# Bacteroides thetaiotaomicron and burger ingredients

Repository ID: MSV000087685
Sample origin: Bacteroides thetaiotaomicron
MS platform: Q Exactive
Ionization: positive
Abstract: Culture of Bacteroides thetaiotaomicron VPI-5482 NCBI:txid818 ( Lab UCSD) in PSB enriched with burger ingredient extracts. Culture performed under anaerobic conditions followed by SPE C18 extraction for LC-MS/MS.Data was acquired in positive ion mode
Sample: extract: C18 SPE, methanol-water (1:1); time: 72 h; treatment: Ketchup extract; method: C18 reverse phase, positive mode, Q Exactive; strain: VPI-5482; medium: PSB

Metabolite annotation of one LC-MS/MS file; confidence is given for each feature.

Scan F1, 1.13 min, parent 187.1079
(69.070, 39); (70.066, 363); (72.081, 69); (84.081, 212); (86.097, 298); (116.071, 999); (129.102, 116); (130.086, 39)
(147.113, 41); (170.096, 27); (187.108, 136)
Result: The ion is C8H15N2O3+. (p = 1.00).
Annotated peaks: 187.108 = C8H15N2O3+ precursor; 129.102 = C6H13N2O+; 116.071 = C5H10NO2+; 86.097 = C5H12N+; 84.081 = C5H10N+; 72.081 = C4H10N+; 70.066 = C4H8N+

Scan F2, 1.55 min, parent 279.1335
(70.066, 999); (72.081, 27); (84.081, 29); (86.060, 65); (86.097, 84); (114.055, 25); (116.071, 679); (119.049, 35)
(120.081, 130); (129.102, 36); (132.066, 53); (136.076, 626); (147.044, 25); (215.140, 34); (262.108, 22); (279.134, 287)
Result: Ion C14H19N2O4+, likely [M+H]+ of C14H18N2O4; structure open. Likely class: Carboxylic acids and derivatives. (p = 1.00).
Ranked candidates for C14H18N2O4 [M+H]+: tyrosyl-proline, NC(Cc1ccc(O)cc1)C(=O)N1CCCC1C(=O)O, p=30%; prolyltyrosine, O=C(O)C(Cc1ccc(O)cc1)NC(=O)C1CCCN1, p=12%; something else, p=58%
Annotated peaks: 279.134 = C14H19N2O4+ precursor; 136.076 = C8H10NO+; 132.066 = C5H10NO3+; 120.081 = C8H10N+; 116.071 = C5H10NO2+; 86.097 = C5H12N+; 86.060 = C4H8NO+; 70.066 = C4H8N+

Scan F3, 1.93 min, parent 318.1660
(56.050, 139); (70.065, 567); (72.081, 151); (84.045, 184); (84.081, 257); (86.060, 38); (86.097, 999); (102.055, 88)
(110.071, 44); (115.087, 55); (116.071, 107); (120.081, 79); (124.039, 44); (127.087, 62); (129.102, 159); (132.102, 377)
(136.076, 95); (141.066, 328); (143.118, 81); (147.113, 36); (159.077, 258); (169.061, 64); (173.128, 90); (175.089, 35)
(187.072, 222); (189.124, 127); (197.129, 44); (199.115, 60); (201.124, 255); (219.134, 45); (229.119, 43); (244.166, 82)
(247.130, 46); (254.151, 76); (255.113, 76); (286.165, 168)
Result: Ion C13H24N3O6+, likely [M+H]+ of C13H23N3O6; structure open. (p = 0.96).
Annotated peaks: 254.151 = C12H20N3O3+; 247.130 = C10H19N2O5+; 244.166 = C11H22N3O3+; 229.119 = C10H17N2O4+; 219.134 = C9H19N2O4+; 201.124 = C9H17N2O3+; 197.129 = C10H17N2O2+; 189.124 = C8H17N2O3+; 187.072 = C7H11N2O4+; 173.128 = C8H17N2O2+; 169.061 = C7H9N2O3+; 159.077 = C6H11N2O3+; 143.118 = C7H15N2O+; 141.066 = C6H9N2O2+; 136.076 = C8H10NO+; 132.102 = C6H14NO2+; 129.102 = C6H13N2O+; 127.087 = C6H11N2O+; 124.039 = C6H6NO2+; 120.081 = C8H10N+; 116.071 = C5H10NO2+; 115.087 = C5H11N2O+; 110.071 = C5H8N3+; 102.055 = C4H8NO2+; 86.097 = C5H12N+; 84.081 = C5H10N+; 84.045 = C4H6NO+; 72.081 = C4H10N+; 70.065 = C4H8N+; 56.050 = C3H6N+

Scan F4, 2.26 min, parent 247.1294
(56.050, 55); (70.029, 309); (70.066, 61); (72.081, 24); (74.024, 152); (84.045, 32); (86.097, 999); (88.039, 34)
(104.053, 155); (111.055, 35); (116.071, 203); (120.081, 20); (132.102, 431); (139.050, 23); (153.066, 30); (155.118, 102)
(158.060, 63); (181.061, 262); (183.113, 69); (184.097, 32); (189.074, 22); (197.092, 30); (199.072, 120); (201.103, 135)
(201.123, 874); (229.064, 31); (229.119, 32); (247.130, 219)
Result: Ion C10H19N2O5+, likely [M+H]+ of C10H18N2O5; structure open. (p = 0.95).
Ranked candidates for C10H18N2O5 [M+H]+: beta-Aspartylleucine, CC(C)CC(NC(=O)CC(N)C(=O)O)C(=O)O, p=43%; Asp-Ile, CCC(C)C(NC(=O)C(N)CC(=O)O)C(=O)O, p=3%; something else, p=54%
Annotated peaks: 247.130 = C10H19N2O5+ precursor; 201.123 = C9H17N2O3+; 199.072 = C8H11N2O4+; 183.113 = C9H15N2O2+; 181.061 = C8H9N2O3+; 158.060 = C10H8NO+; 155.118 = C8H15N2O+; 132.102 = C6H14NO2+; 116.071 = C5H10NO2+; 86.097 = C5H12N+; 74.024 = C2H4NO2+; 70.066 = C4H8N+; 70.029 = C3H4NO+; 56.050 = C3H6N+

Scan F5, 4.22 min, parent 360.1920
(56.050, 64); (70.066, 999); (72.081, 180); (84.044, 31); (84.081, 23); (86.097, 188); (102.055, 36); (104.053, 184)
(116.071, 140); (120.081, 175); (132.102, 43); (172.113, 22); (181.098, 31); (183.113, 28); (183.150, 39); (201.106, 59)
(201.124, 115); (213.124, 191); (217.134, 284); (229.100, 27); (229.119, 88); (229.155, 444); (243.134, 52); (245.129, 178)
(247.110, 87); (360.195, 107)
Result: The ion is C19H26N3O4+. May be an in-source fragment. (p = 0.91).
Annotated peaks: 360.195 = C19H26N3O4+ precursor; 245.129 = C14H17N2O2+; 243.134 = C11H19N2O4+; 229.155 = C11H21N2O3+; 229.119 = C10H17N2O4+; 217.134 = C13H17N2O+; 213.124 = C10H17N2O3+; 201.124 = C9H17N2O3+; 132.102 = C6H14NO2+; 120.081 = C8H10N+; 116.071 = C5H10NO2+; 86.097 = C5H12N+; 72.081 = C4H10N+; 70.066 = C4H8N+; 56.050 = C3H6N+

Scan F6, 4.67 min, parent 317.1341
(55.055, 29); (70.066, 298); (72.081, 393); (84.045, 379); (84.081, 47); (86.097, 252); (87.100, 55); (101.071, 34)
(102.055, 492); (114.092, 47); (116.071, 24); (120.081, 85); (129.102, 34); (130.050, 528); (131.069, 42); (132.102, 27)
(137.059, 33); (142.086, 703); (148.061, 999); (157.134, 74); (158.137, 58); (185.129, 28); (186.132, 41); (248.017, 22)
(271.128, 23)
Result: Ion C13H21N2O7+, likely [M+H]+ of C13H20N2O7; structure open. Likely class: Carboxylic acids and derivatives. (p = 0.96).
Ranked candidates for C13H20N2O7 [M+H]+: CC(=O)C(=O)NC(C(=O)NC(CCC(=O)O)C(=O)O)C(C)C (in silico), p=12%; something else, p=88%
Annotated peaks: 157.134 = C8H17N2O+; 148.061 = C5H10NO4+; 142.086 = C7H12NO2+; 130.050 = C5H8NO3+; 120.081 = C8H10N+; 114.092 = C6H12NO+; 102.055 = C4H8NO2+; 86.097 = C5H12N+; 84.081 = C5H10N+; 84.045 = C4H6NO+; 72.081 = C4H10N+; 70.066 = C4H8N+

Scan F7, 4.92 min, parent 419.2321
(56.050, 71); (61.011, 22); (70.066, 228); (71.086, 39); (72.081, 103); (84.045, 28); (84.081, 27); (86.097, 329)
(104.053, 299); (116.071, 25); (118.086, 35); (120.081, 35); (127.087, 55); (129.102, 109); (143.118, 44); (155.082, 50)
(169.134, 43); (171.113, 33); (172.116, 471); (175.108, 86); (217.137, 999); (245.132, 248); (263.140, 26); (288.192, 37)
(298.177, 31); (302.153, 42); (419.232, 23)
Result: Ion C18H35N4O5S+, likely [M+H]+ of C18H34N4O5S; structure open. Likely class: Polypeptides. (p = 0.99).
Ranked candidates for C18H34N4O5S [M+H]+: CSCCC(N)C(=O)NC(CC(C)C)C(=O)NCC(=O)NC(C(=O)O)C(C)C (in silico), p=7%; CCC(C)C(NC(=O)C(N)CCSC)C(=O)NCC(=O)NC(C(=O)O)C(C)C (in silico), p=5%; something else, p=88%
Annotated peaks: 419.232 = C18H35N4O5S+ precursor; 302.153 = C13H24N3O3S+; 245.132 = C11H21N2O2S+; 217.137 = C10H21N2OS+; 175.108 = C7H15N2O3+; 172.116 = C9H18NS+; 169.134 = C9H17N2O+; 155.082 = C7H11N2O2+; 143.118 = C7H15N2O+; 129.102 = C6H13N2O+; 127.087 = C6H11N2O+; 104.053 = C4H10NS+; 86.097 = C5H12N+; 72.081 = C4H10N+; 70.066 = C4H8N+; 56.050 = C3H6N+

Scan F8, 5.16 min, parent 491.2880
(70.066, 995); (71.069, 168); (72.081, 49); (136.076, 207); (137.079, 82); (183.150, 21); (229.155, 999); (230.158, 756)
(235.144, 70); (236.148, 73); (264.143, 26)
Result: The ion is C25H39N4O6+. Likely class: Carboxylic acids and derivatives. (p = 1.00).
Annotated peaks: 235.144 = C13H19N2O2+; 229.155 = C11H21N2O3+; 136.076 = C8H10NO+; 72.081 = C4H10N+; 70.066 = C4H8N+

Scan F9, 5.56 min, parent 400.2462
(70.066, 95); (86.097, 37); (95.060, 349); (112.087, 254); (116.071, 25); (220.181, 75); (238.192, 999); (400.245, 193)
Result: Ion C19H34N3O6+, likely [M+H]+ of C19H33N3O6; structure open. (p = 0.92).
Ranked candidates for C19H33N3O6 [M+H]+: CCCCCCCC(=O)NCCc1cncn1C1OC(CO)C(O)C(O)C1O (in silico), p=18%; something else, p=82%
Annotated peaks: 400.245 = C19H34N3O6+ precursor; 238.192 = C13H24N3O+; 220.181 = C13H22N3+; 112.087 = C5H10N3+; 95.060 = C5H7N2+; 70.066 = C4H8N+

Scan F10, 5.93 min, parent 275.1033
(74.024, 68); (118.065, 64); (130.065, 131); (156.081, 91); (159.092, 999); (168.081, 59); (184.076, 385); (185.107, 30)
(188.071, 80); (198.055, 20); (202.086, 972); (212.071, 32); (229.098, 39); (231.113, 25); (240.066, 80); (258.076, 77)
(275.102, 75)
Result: Best formula C14H14N2O4 as [M+H]+; not identified further.
Annotated peaks: 275.102 = C14H15N2O4+ precursor; 258.076 = C14H12NO4+; 240.066 = C14H10NO3+; 202.086 = C12H12NO2+; 188.071 = C11H10NO2+; 184.076 = C12H10NO+; 168.081 = C12H10N+; 159.092 = C10H11N2+; 156.081 = C11H10N+; 130.065 = C9H8N+; 118.065 = C8H8N+; 74.024 = C2H4NO2+

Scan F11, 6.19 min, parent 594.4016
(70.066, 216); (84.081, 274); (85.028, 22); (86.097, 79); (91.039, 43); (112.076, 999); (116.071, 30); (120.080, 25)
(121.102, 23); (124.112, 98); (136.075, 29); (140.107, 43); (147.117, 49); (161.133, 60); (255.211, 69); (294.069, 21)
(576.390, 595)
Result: The ion is C33H56NO8+. Likely class: Steroids and steroid derivatives. (p = 0.98).
Annotated peaks: 576.390 = C33H54NO7+; 255.211 = C19H27+; 161.133 = C12H17+; 147.117 = C11H15+; 140.107 = C8H14NO+; 124.112 = C8H14N+; 112.076 = C6H10NO+; 91.039 = C3H7O3+; 86.097 = C5H12N+; 84.081 = C5H10N+; 70.066 = C4H8N+

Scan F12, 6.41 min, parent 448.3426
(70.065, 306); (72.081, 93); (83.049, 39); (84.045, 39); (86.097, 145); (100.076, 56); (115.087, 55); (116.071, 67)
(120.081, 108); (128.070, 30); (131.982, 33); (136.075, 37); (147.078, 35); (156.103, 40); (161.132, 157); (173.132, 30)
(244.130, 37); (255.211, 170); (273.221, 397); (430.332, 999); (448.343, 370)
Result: The ion is C27H46NO4+. Likely class: Steroids and steroid derivatives. (p = 1.00).
Annotated peaks: 448.343 = C27H46NO4+ precursor; 430.332 = C27H44NO3+; 273.221 = C19H29O+; 255.211 = C19H27+; 161.132 = C12H17+; 120.081 = C8H10N+; 116.071 = C5H10NO2+; 100.076 = C5H10NO+; 86.097 = C5H12N+; 72.081 = C4H10N+; 70.065 = C4H8N+
